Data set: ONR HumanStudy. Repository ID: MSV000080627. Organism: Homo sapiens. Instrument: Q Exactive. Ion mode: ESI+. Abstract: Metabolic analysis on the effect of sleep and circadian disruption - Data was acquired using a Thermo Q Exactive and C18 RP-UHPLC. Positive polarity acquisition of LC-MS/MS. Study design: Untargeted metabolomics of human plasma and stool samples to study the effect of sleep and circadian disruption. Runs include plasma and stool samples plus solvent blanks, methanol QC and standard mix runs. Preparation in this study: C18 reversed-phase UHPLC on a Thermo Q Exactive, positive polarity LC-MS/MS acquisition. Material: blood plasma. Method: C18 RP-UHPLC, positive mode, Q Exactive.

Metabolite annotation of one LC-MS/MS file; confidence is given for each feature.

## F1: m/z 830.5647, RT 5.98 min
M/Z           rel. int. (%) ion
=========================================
55.0546       1
57.0702       3
60.0812       3
67.0545       4
69.0701       3
71.0731       3
71.0856       2
79.0543       3
81.0699       4             C6H9+
83.0856       2
86.0964       48            C5H12N+
87.0994       2
91.0540       3
93.0699       2
95.0854       5             C7H11+
105.0697      2
107.0855      1
109.1010      2
117.0698      1
119.0857      2
121.1009      2
124.9999      5
131.0857      1
133.1013      2
146.9817      65            C2H5NaO4P+
147.9852      1
184.0733      100
185.0769      5
341.3044      1
647.4993      10
648.5024      5
649.5149      8
771.4919      2
772.4882      1
773.5090      2
830.5576      1             C46H82NNaO8P+ (precursor)
Interpretation: Composition C46H82NNaO8P+; not identified further. Class: Glycerophospholipids.

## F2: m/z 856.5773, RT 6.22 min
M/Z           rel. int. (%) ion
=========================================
55.0549       1
60.0813       2
67.0549       2
69.0706       2
71.0734       3
81.0704       2
86.0964       40            C5H12N+
87.1004       1
91.0547       2
93.0704       1
95.0863       2
104.1073      1
105.0707      1
121.1021      1
125.0005      3
146.9817      54
161.0477      1
184.0733      100           C5H15NO4P+
185.0794      7
259.1276      1
394.6526      1
673.5299      7
674.5312      4
675.5416      2
769.0928      1
799.5387      2
Interpretation: [M+H]+ of PC 42:9, C50H82NO8P.

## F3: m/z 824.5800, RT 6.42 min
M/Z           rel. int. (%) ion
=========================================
60.0814       1
71.0738       1
86.0964       21            C5H12N+
124.9997      6             C2H6O4P+
146.9818      12
184.0733      100           C5H15NO4P+
185.0769      7
Interpretation: [M+H]+ of PC 38:5;O, C46H82NO9P.

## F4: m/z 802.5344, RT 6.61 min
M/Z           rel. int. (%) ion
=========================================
57.0702       2
60.0811       2
67.0545       2
69.0700       1
71.0731       2
71.0856       1
81.0699       2
86.0964       28            C5H12N+
91.0540       1
93.0699       1
95.0854       3
104.1068      1
109.1011      1
124.9998      4
146.9817      29            C2H5NaO4P+
184.0733      100
313.2722      1
621.4840      6
622.4868      3
623.4993      2
745.4773      1
Interpretation: Composition C44H78NNaO8P+; not identified further. Class: Glycerophospholipids.

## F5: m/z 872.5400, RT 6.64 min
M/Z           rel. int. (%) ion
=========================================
59.0386       3
59.0497       5             C3H7O+
61.0159       3
71.0867       4
84.8975       4
86.0972       52            C5H12N+
95.0861       8             C7H11+
105.0716      4
146.9818      81            C2H5NaO4P+
184.0733      100
223.9071      4
246.8754      4
279.1642      4
325.2497      4
401.7784      5
474.3616      5
512.6144      4
514.1685      4
621.4941      6
622.4992      5
Interpretation: Composition C47H80NNaO10P+; not identified further. This ion alone may not settle the call.

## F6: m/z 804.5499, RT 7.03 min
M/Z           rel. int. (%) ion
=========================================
60.0811       2
67.0544       1
71.0731       1
81.0699       2
86.0964       19            C5H12N+
95.0854       2
104.1069      1
124.9998      5             C2H6O4P+
146.9817      18
184.0732      100           C5H15NO4P+
185.0768      4
623.4993      2
625.5147      1
Interpretation: Ion C46H79NO8P+, likely [M+H]+ of C46H78NO8P; structure open.
